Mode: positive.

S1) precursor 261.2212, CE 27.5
67.0550(47.90) <C5H7+>
79.0549(67.92) <C6H7+>
81.0705(53.52) <C6H9+>
91.0548(34.59) <C7H7+>
93.0704(89.01) <C7H9+>
95.0860(41.41) <C7H11+>
105.0703(22.71) <C8H9+>
107.0859(57.91) <C8H11+>
109.1015(17.10) <C8H13+>
119.0857(17.80) <C9H11+>
121.1013(44.51) <C9H13+>
131.0855(17.10) <C10H11+>
135.1168(37.99) <C10H15+>
145.1011(19.40) <C11H13+>
149.1325(35.21) <C11H17+>
163.1481(21.00) <C12H19+ (loss of C6H10O)>
243.2108(33.11) <C18H27+ (loss of H2O)>
261.2213(100.00) <precursor>
Composition C18H29O+; not identified further. Confidence 1.00.

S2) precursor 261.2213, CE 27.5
67.0550(43.70) <C5H7+>
79.0549(61.82) <C6H7+>
81.0705(52.88) <C6H9+>
91.0548(32.59) <C7H7+>
93.0704(82.18) <C7H9+>
95.0860(38.79) <C7H11+>
105.0702(21.40) <C8H9+>
107.0859(56.20) <C8H11+>
109.1015(15.91) <C8H13+>
119.0857(16.89) <C9H11+>
121.1014(46.09) <C9H13+>
131.0857(17.70) <C10H11+>
135.1169(37.21) <C10H15+>
145.1012(18.30) <C11H13+>
149.1325(31.10) <C11H17+>
163.1481(19.90) <C12H19+ (loss of C6H10O)>
243.2107(27.81) <C18H27+ (loss of H2O)>
261.2213(100.00) <precursor>
Composition C18H29O+; not identified further. Confidence 1.00.

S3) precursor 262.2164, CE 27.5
58.0659(8.40) <C3H8N+>
81.0705(4.50) <C6H9+>
91.0546(2.70) <C7H7+>
93.0704(3.70) <C7H9+>
95.0861(4.50) <C7H11+>
105.0701(4.50) <C8H9+>
107.0859(3.00) <C8H11+>
119.0858(4.50) <C9H11+>
121.1014(3.70) <C9H13+>
131.0855(3.90) <C10H11+>
145.1013(6.20) <C11H13+>
147.1166(2.70) <C11H15+>
161.1329(2.70) <C12H17+>
187.1481(6.60) <C14H19+ (loss of C3H9NO)>
205.1583(3.90) <C14H21O+ (loss of C3H7N)>
227.1795(3.30) <C17H23+ (loss of H2O + NH3)>
244.2059(6.40) <C17H26N+ (loss of H2O)>
262.2164(100.00) <precursor>
Composition C17H28NO+; not identified further. Confidence 0.99.

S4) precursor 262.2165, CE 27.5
58.0660(9.60) <C3H8N+>
81.0706(2.40) <C6H9+>
93.0704(2.00) <C7H9+>
95.0862(2.70) <C7H11+>
105.0701(2.60) <C8H9+>
107.0860(2.20) <C8H11+>
119.0859(1.60) <C9H11+>
131.0857(3.60) <C10H11+>
133.1014(1.20) <C10H13+>
145.1013(6.50) <C11H13+>
147.1169(1.40) <C11H15+>
159.1169(3.00) <C12H15+>
161.1325(3.00) <C12H17+>
187.1483(8.90) <C14H19+ (loss of C3H9NO)>
205.1586(5.50) <C14H21O+ (loss of C3H7N)>
227.1794(1.60) <C17H23+ (loss of H2O + NH3)>
244.2062(6.70) <C17H26N+ (loss of H2O)>
262.2166(100.00) <precursor>
Composition C17H28NO+; not identified further. Confidence 0.99.

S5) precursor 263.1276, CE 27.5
91.0547(26.10) <C7H7+>
105.0703(21.70) <C8H9+>
119.0857(15.50) <C9H11+>
128.0623(14.29) <C10H8+•>
129.0701(37.11) <C10H9+>
143.0856(22.90) <C11H11+>
145.1011(22.20) <C11H13+>
147.0802(15.30) <C10H11O+>
157.1009(13.20) <C12H13+>
161.0298(15.20)
173.0961(19.70) <C12H13O+ (loss of C3H6O3)>
175.0753(18.60) <C11H11O2+ (loss of C4H8O2)>
183.1172(14.00) <C14H15+ (loss of CH4O4)>
199.1120(21.50) <C14H15O+ (loss of CH2O2 + H2O)>
201.1273(32.01) <C14H17O+ (loss of CH2O3)>
215.1067(65.82) <C14H15O2+ (loss of CH4O2)>
245.1174(18.51) <C15H17O3+ (loss of H2O)>
263.1277(100.00) <precursor>
Composition C15H19O4+; not identified further. Confidence 1.00.

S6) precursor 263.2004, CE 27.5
67.0550(79.20) <C5H7+>
69.0707(13.79) <C5H9+>
79.0549(24.40) <C6H7+>
81.0705(98.58) <C6H9+>
91.0547(20.80) <C7H7+>
93.0704(37.50) <C7H9+>
95.0860(100.00) <C7H11+>
105.0702(39.40) <C8H9+>
107.0859(40.60) <C8H11+>
109.1015(52.20) <C8H13+>
119.0856(33.30) <C9H11+>
121.1014(28.81) <C9H13+>
123.1170(20.80) <C9H15+>
133.1012(26.29) <C10H13+>
147.1168(38.70) <C11H15+>
161.1326(19.70) <C12H17+>
203.1795(100.00) <C15H23+ (loss of C2H4O2)>
245.2265(17.80)
Composition C17H27O2+; not identified further. Confidence 1.00.

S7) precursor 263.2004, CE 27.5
55.0550(20.90) <C4H7+>
67.0549(27.10) <C5H7+>
79.0547(25.00) <C6H7+>
81.0705(69.58) <C6H9+>
91.0547(25.00) <C7H7+>
93.0700(34.40) <C7H9+>
95.0860(70.61) <C7H11+>
105.0701(93.80) <C8H9+>
107.0860(59.42) <C8H11+>
109.1018(50.39) <C8H13+>
119.0857(86.72) <C9H11+>
121.1014(28.30) <C9H13+>
133.1009(56.88) <C10H13+>
135.1170(22.00) <C10H15+>
147.1167(53.32) <C11H15+>
161.1328(51.22) <C12H17+>
203.1797(100.00) <C15H23+ (loss of C2H4O2)>
263.1992(12.90) <precursor>
Composition C17H27O2+; not identified further. Confidence 1.00.

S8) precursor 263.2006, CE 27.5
55.0550(17.30) <C4H7+>
67.0551(40.09) <C5H7+>
69.0706(22.90) <C5H9+>
79.0548(34.69) <C6H7+>
81.0706(66.02) <C6H9+>
91.0547(40.89) <C7H7+>
93.0703(48.90) <C7H9+>
95.0860(98.19) <C7H11+>
105.0703(74.71) <C8H9+>
107.0859(67.58) <C8H11+>
109.1015(48.10) <C8H13+>
119.0857(61.91) <C9H11+>
121.1014(62.50) <C9H13+>
133.1013(63.72) <C10H13+>
147.1168(85.30) <C11H15+>
161.1324(39.21) <C12H17+>
203.1796(100.00) <C15H23+ (loss of C2H4O2)>
263.2010(20.10) <precursor>
Composition C17H27O2+; not identified further. Confidence 1.00.

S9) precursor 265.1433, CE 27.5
93.0704(46.00) <C7H9+>
105.0702(77.59) <C8H9+>
107.0859(52.98) <C8H11+>
119.0859(61.28) <C9H11+>
131.0856(62.30) <C10H11+>
133.1012(52.88) <C10H13+>
145.1012(69.19) <C11H13+>
157.1012(58.89) <C12H13+>
159.0805(44.70) <C11H11O+>
159.1169(54.88) <C12H15+>
161.0960(46.09) <C11H13O+>
175.1116(60.01) <C12H15O+ (loss of C3H6O3)>
201.1275(63.09) <C14H17O+ (loss of CH2O2 + H2O)>
207.1013(61.82) <C12H15O3+ (loss of C3H6O)>
219.1379(80.91) <C14H19O2+ (loss of CH2O2)>
233.1535(74.12)
247.1328(100.00) <C15H19O3+ (loss of H2O)>
265.1440(64.79) <precursor>
Composition C15H21O4+; not identified further. Confidence 1.00.

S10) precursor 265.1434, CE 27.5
81.0706(48.37) <C6H9+>
91.0548(38.81) <C7H7+>
99.0445(100.00) <C5H7O2+>
105.0704(49.22) <C8H9+>
117.0701(36.48) <C9H9+>
131.0858(46.25) <C10H11+>
143.0855(85.91) <C11H11+>
159.1171(35.42) <C12H15+>
183.1165(45.70) <C14H15+ (loss of CH6O4)>
191.0856(41.69)
201.1275(58.67) <C14H17O+ (loss of CH2O2 + H2O)>
219.0810(39.88)
229.1223(69.91) <C15H17O2+ (loss of 2 H2O)>
234.1041(44.54)
235.0753(54.63)
247.1327(75.61) <C15H19O3+ (loss of H2O)>
249.0911(47.00)
250.0981(59.30)
Composition C15H21O4+; not identified further. Confidence 1.00.

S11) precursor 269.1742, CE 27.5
55.0551(23.30) <C4H7+>
57.0343(41.80) <C3H5O+>
67.0550(79.98) <C5H7+>
69.0706(31.40) <C5H9+>
79.0549(50.49) <C6H7+>
81.0705(100.00) <C6H9+>
83.0497(16.20) <C5H7O+>
83.0861(18.40) <C6H11+>
91.0548(26.39) <C7H7+>
93.0704(74.51) <C7H9+>
95.0860(28.10) <C7H11+>
97.0652(16.00) <C6H9O+>
107.0859(41.70) <C8H11+>
121.1014(23.00) <C9H13+>
131.0856(14.20) <C10H11+>
149.1325(40.31) <C11H17+>
159.1170(18.10) <C12H15+>
269.1743(46.70) <precursor>
Composition C15H25O4+; not identified further. Confidence 1.00.

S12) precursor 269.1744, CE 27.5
55.0550(21.90) <C4H7+>
57.0343(30.81) <C3H5O+>
67.0550(73.78) <C5H7+>
69.0706(26.00) <C5H9+>
79.0548(48.19) <C6H7+>
81.0705(100.00) <C6H9+>
83.0861(19.10) <C6H11+>
91.0548(26.81) <C7H7+>
93.0703(72.22) <C7H9+>
95.0859(26.20) <C7H11+>
97.0653(16.80) <C6H9O+>
105.0704(12.90) <C8H9+>
107.0858(37.11) <C8H11+>
121.1012(21.70) <C9H13+>
133.1014(14.10) <C10H13+>
149.1324(47.29) <C11H17+>
159.1168(26.20) <C12H15+>
269.1751(46.29) <precursor>
Composition C15H25O4+; not identified further. Confidence 1.00.

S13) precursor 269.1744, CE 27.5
55.0550(21.90) <C4H7+>
57.0343(30.81) <C3H5O+>
67.0550(73.78) <C5H7+>
69.0706(26.00) <C5H9+>
79.0548(48.19) <C6H7+>
81.0705(100.00) <C6H9+>
83.0861(19.10) <C6H11+>
91.0548(26.81) <C7H7+>
93.0703(72.22) <C7H9+>
95.0859(26.20) <C7H11+>
97.0653(16.80) <C6H9O+>
105.0704(12.90) <C8H9+>
107.0858(37.11) <C8H11+>
121.1012(21.70) <C9H13+>
133.1014(14.10) <C10H13+>
149.1324(47.29) <C11H17+>
159.1168(26.20) <C12H15+>
269.1751(46.29) <precursor>
Composition C15H25O4+; not identified further. Confidence 1.00.

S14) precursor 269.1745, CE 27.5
55.0550(20.90) <C4H7+>
57.0344(32.69) <C3H5O+>
67.0550(78.08) <C5H7+>
69.0706(25.81) <C5H9+>
79.0549(40.60) <C6H7+>
81.0705(100.00) <C6H9+>
83.0861(17.90) <C6H11+>
91.0548(24.80) <C7H7+>
93.0704(67.82) <C7H9+>
95.0860(24.40) <C7H11+>
97.0653(16.20) <C6H9O+>
107.0859(31.69) <C8H11+>
121.1013(18.10) <C9H13+>
131.0854(12.70) <C10H11+>
149.1324(38.11) <C11H17+>
159.1169(17.30) <C12H15+>
195.1379(12.50) <C12H19O2+ (loss of C3H6O2)>
269.1749(38.79) <precursor>
Composition C15H25O4+; not identified further. Confidence 1.00.

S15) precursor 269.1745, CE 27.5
55.0551(25.00) <C4H7+>
57.0343(35.21) <C3H5O+>
67.0550(81.40) <C5H7+>
69.0706(29.10) <C5H9+>
79.0549(48.51) <C6H7+>
81.0705(100.00) <C6H9+>
83.0861(18.01) <C6H11+>
91.0548(28.71) <C7H7+>
93.0704(69.82) <C7H9+>
95.0860(26.20) <C7H11+>
97.0652(15.41) <C6H9O+>
107.0859(36.79) <C8H11+>
117.0701(13.10) <C9H9+>
121.1014(17.40) <C9H13+>
135.1168(14.60) <C10H15+>
149.1325(43.60) <C11H17+>
159.1169(26.29) <C12H15+>
269.1736(44.41) <precursor>
Composition C15H25O4+; not identified further. Confidence 1.00.

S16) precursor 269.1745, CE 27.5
55.0550(22.00) <C4H7+>
57.0343(37.79) <C3H5O+>
67.0550(88.18) <C5H7+>
69.0706(35.01) <C5H9+>
79.0549(50.78) <C6H7+>
81.0705(100.00) <C6H9+>
83.0862(18.99) <C6H11+>
91.0547(25.29) <C7H7+>
93.0704(78.61) <C7H9+>
95.0860(28.10) <C7H11+>
97.0653(17.50) <C6H9O+>
107.0859(41.21) <C8H11+>
117.0699(13.79) <C9H9+>
121.1012(20.30) <C9H13+>
149.1324(50.10) <C11H17+>
159.1167(23.71) <C12H15+>
195.1382(14.50) <C12H19O2+ (loss of C3H6O2)>
269.1744(46.61) <precursor>
Composition C15H25O4+; not identified further. Confidence 1.00.

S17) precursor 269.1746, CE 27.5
55.0550(21.50) <C4H7+>
57.0343(33.20) <C3H5O+>
67.0550(76.22) <C5H7+>
69.0706(28.39) <C5H9+>
79.0549(46.19) <C6H7+>
81.0705(100.00) <C6H9+>
83.0862(18.10) <C6H11+>
91.0547(28.49) <C7H7+>
93.0704(70.02) <C7H9+>
95.0860(25.49) <C7H11+>
97.0652(13.90) <C6H9O+>
107.0859(33.91) <C8H11+>
121.1014(20.50) <C9H13+>
133.1010(16.10) <C10H13+>
149.1325(36.40) <C11H17+>
159.1168(21.11) <C12H15+>
195.1377(14.40) <C12H19O2+ (loss of C3H6O2)>
269.1747(54.88) <precursor>
Composition C15H25O4+; not identified further. Confidence 1.00.

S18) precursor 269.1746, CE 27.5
55.0551(19.90) <C4H7+>
57.0344(31.01) <C3H5O+>
67.0550(79.30) <C5H7+>
69.0707(28.91) <C5H9+>
79.0549(48.29) <C6H7+>
81.0705(100.00) <C6H9+>
83.0861(18.80) <C6H11+>
91.0548(26.10) <C7H7+>
93.0704(64.50) <C7H9+>
95.0860(23.60) <C7H11+>
97.0652(15.41) <C6H9O+>
105.0703(12.40) <C8H9+>
107.0859(32.10) <C8H11+>
121.1015(19.90) <C9H13+>
149.1325(41.09) <C11H17+>
159.1169(24.10) <C12H15+>
195.1381(12.90) <C12H19O2+ (loss of C3H6O2)>
269.1746(49.10) <precursor>
Composition C15H25O4+; not identified further. Confidence 1.00.

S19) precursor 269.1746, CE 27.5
55.0551(22.71) <C4H7+>
57.0343(30.69) <C3H5O+>
67.0550(75.00) <C5H7+>
69.0707(26.49) <C5H9+>
79.0549(44.19) <C6H7+>
81.0705(100.00) <C6H9+>
83.0861(17.10) <C6H11+>
91.0547(25.10) <C7H7+>
93.0704(70.51) <C7H9+>
95.0861(23.90) <C7H11+>
97.0653(18.70) <C6H9O+>
107.0859(33.11) <C8H11+>
121.1013(18.51) <C9H13+>
131.0857(13.20) <C10H11+>
133.1011(13.70) <C10H13+>
149.1326(38.70) <C11H17+>
159.1169(19.80) <C12H15+>
269.1746(44.80) <precursor>
Composition C15H25O4+; not identified further. Confidence 1.00.

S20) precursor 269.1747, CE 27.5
55.0550(24.30) <C4H7+>
57.0343(37.79) <C3H5O+>
67.0550(85.01) <C5H7+>
69.0706(31.10) <C5H9+>
79.0549(46.19) <C6H7+>
81.0705(100.00) <C6H9+>
83.0862(17.40) <C6H11+>
91.0548(30.40) <C7H7+>
93.0704(72.22) <C7H9+>
95.0860(31.40) <C7H11+>
97.0652(15.50) <C6H9O+>
105.0704(16.60) <C8H9+>
107.0859(38.70) <C8H11+>
121.1013(20.61) <C9H13+>
131.0855(12.90) <C10H11+>
149.1326(37.30) <C11H17+>
159.1171(19.90) <C12H15+>
269.1732(43.80) <precursor>
Composition C15H25O4+; not identified further. Confidence 1.00.

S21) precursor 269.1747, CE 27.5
55.0551(20.70) <C4H7+>
57.0344(31.81) <C3H5O+>
67.0550(75.59) <C5H7+>
69.0707(30.10) <C5H9+>
79.0549(48.00) <C6H7+>
81.0705(100.00) <C6H9+>
83.0862(20.61) <C6H11+>
91.0548(26.20) <C7H7+>
93.0704(64.79) <C7H9+>
95.0860(24.80) <C7H11+>
97.0653(18.40) <C6H9O+>
107.0859(34.01) <C8H11+>
121.1013(20.30) <C9H13+>
131.0857(15.41) <C10H11+>
133.1013(15.10) <C10H13+>
149.1326(45.61) <C11H17+>
159.1170(22.09) <C12H15+>
269.1742(50.39) <precursor>
Composition C15H25O4+; not identified further. Confidence 1.00.

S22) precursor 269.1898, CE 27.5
81.0706(20.20) <C6H9+>
91.0547(15.60) <C7H7+>
93.0704(30.00) <C7H9+>
95.0860(15.30) <C7H11+>
105.0703(42.99) <C8H9+>
119.0858(18.40) <C9H11+>
131.0856(21.90) <C10H11+>
143.0857(14.60) <C11H11+>
155.0855(18.99) <C12H11+>
157.1013(25.81) <C12H13+>
159.1169(16.60) <C12H15+>
169.1013(28.20) <C13H13+>
183.1169(14.70) <C14H15+ (loss of C5H10O)>
195.1167(18.10) <C15H15+ (loss of C4H10O)>
209.1324(19.20) <C16H17+ (loss of C3H8O)>
211.1481(43.60) <C16H19+ (loss of C3H6O)>
251.1796(27.49) <C19H23+ (loss of H2O)>
269.1899(100.00) <precursor>
Composition C19H25O+; not identified further. Confidence 1.00.
Structure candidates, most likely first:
- CC12CCC(O)CC1=CCC1=C2CCC2(C)C(=O)CCC12 as [M+H-H2O]+, p=0.14
- CC12CCC3C(C=CC4=CC=CCC43C)C1CCC2=O as [M+H]+, p=0.13
- other, p=0.73

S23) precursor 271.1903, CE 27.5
67.0550(13.00) <C5H7+>
81.0705(29.49) <C6H9+>
93.0704(13.20) <C7H9+>
95.0861(24.50) <C7H11+>
97.0653(16.70) <C6H9O+>
97.1016(13.79) <C7H13+>
105.0703(18.51) <C8H9+>
107.0861(16.00) <C8H11+>
109.1016(14.60) <C8H13+>
119.0857(15.20) <C9H11+>
133.1013(13.31) <C10H13+>
135.0805(13.20) <C9H11O+>
161.1325(17.60) <C12H17+>
189.1637(10.70) <C14H21+ (loss of CH6O4)>
199.1481(18.51) <C15H19+ (loss of H8O4)>
217.1590(15.30) <C15H21O+ (loss of 3 H2O)>
235.1693(75.29) <C15H23O2+ (loss of 2 H2O)>
253.1798(100.00) <C15H25O3+ (loss of H2O)>
Composition C15H27O4+; not identified further. Confidence 1.00.

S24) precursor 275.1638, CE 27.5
81.0706(31.01) <C6H9+>
91.0547(44.41) <C7H7+>
93.0703(46.61) <C7H9+>
95.0860(29.59) <C7H11+>
105.0702(75.59) <C8H9+>
119.0856(47.80) <C9H11+>
131.0855(63.38) <C10H11+>
143.0854(37.60) <C11H11+>
145.1012(100.00) <C11H13+>
157.1013(29.00) <C12H13+>
159.1170(32.79) <C12H15+>
169.1011(29.49) <C13H13+>
201.1637(75.88) <C15H21+ (loss of C2H2O3)>
211.1481(52.78) <C16H19+ (loss of CH2O2 + H2O)>
213.1638(31.81) <C16H21+ (loss of CH2O3)>
229.1589(79.10) <C16H21O+ (loss of CH2O2)>
257.1532(27.20) <C17H21O2+ (loss of H2O)>
275.1643(39.89) <precursor>
Composition C17H23O3+; not identified further. Confidence 1.00.

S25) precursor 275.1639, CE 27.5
81.0705(35.69) <C6H9+>
91.0547(41.70) <C7H7+>
95.0860(54.69) <C7H11+>
105.0703(81.79) <C8H9+>
121.1012(35.30) <C9H13+>
131.0857(47.71) <C10H11+>
143.0854(39.89) <C11H11+>
145.1011(100.00) <C11H13+>
157.1012(40.80) <C12H13+>
159.1170(37.89) <C12H15+>
171.1168(52.59) <C13H15+>
201.1638(61.62) <C15H21+ (loss of C2H2O3)>
211.1480(48.80) <C16H19+ (loss of CH2O2 + H2O)>
213.1638(64.70) <C16H21+ (loss of CH2O3)>
229.1587(83.89) <C16H21O+ (loss of CH2O2)>
247.1693(38.40) <C16H23O2+ (loss of CO)>
257.1533(40.09) <C17H21O2+ (loss of H2O)>
275.1635(98.68) <precursor>
Composition C17H23O3+; not identified further. Confidence 1.00.

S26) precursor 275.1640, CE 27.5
79.0548(9.80) <C6H7+>
81.0705(29.81) <C6H9+>
91.0547(12.10) <C7H7+>
105.0702(18.99) <C8H9+>
117.0701(9.40) <C9H9+>
119.0858(10.60) <C9H11+>
131.0855(20.10) <C10H11+>
145.1011(28.59) <C11H13+>
155.0855(17.70) <C12H11+>
157.1012(18.30) <C12H13+>
159.0805(12.00) <C11H11O+>
159.1168(17.30) <C12H15+>
173.0961(10.40) <C12H13O+>
182.1090(10.40) <C14H14+•>
187.1480(24.80) <C14H19+ (loss of C3H4O3)>
197.1325(18.20) <C15H17+ (loss of C2H6O3)>
215.1430(100.00) <C15H19O+ (loss of C2H4O2)>
275.1642(10.90) <precursor>
Composition C17H23O3+; not identified further. Confidence 1.00.

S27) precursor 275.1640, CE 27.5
81.0704(22.30) <C6H9+>
91.0547(15.70) <C7H7+>
95.0860(15.50) <C7H11+>
105.0703(27.20) <C8H9+>
107.0860(15.10) <C8H11+>
119.0857(18.30) <C9H11+>
131.0856(19.10) <C10H11+>
145.1011(30.91) <C11H13+>
155.0855(15.80) <C12H11+>
157.1013(17.60) <C12H13+>
159.0804(16.20) <C11H11O+>
159.1169(18.40) <C12H15+>
182.1089(16.20) <C14H14+•>
187.1481(27.59) <C14H19+ (loss of C3H4O3)>
197.1325(31.20) <C15H17+ (loss of C2H6O3)>
215.1430(100.00) <C15H19O+ (loss of C2H4O2)>
233.1534(16.30) <C15H21O2+ (loss of C2H2O)>
275.1643(19.40) <precursor>
Composition C17H23O3+; not identified further. Confidence 1.00.

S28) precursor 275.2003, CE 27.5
55.0551(14.60) <C4H7+>
67.0550(20.00) <C5H7+>
69.0706(12.70) <C5H9+>
79.0549(22.50) <C6H7+>
81.0705(38.99) <C6H9+>
91.0547(53.61) <C7H7+>
93.0703(19.40) <C7H9+>
95.0860(15.91) <C7H11+>
97.0653(10.50) <C6H9O+>
105.0702(100.00) <C8H9+>
107.0859(9.90) <C8H11+>
117.0703(10.60) <C9H9+>
119.0857(44.70) <C9H11+>
131.0855(21.11) <C10H11+>
133.1012(55.18) <C10H13+>
145.1011(15.80) <C11H13+>
147.1167(20.90) <C11H15+>
275.2004(80.42) <precursor>
Composition C18H27O2+; not identified further. Confidence 1.00.

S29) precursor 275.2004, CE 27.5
55.0551(24.50) <C4H7+>
67.0550(27.49) <C5H7+>
79.0549(39.60) <C6H7+>
81.0706(22.20) <C6H9+>
91.0548(32.50) <C7H7+>
93.0705(23.90) <C7H9+>
105.0703(42.21) <C8H9+>
107.0495(20.30) <C7H7O+>
107.0859(25.39) <C8H11+>
109.1015(17.40) <C8H13+>
119.0857(27.59) <C9H11+>
131.0856(14.50) <C10H11+>
133.1014(28.91) <C10H13+>
145.1015(12.40) <C11H13+>
147.1168(17.10) <C11H15+>
149.0961(45.00) <C10H13O+>
257.1900(16.80) <C18H25O+ (loss of H2O)>
275.2006(100.00) <precursor>
Composition C18H27O2+; not identified further. Confidence 1.00.

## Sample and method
Source given for the study: Liriodendron chinense
Mass spectrometer: Q Exactive
Title: Reference metabolome of Liriodendron chinense, several tissues, redundant spectra removed
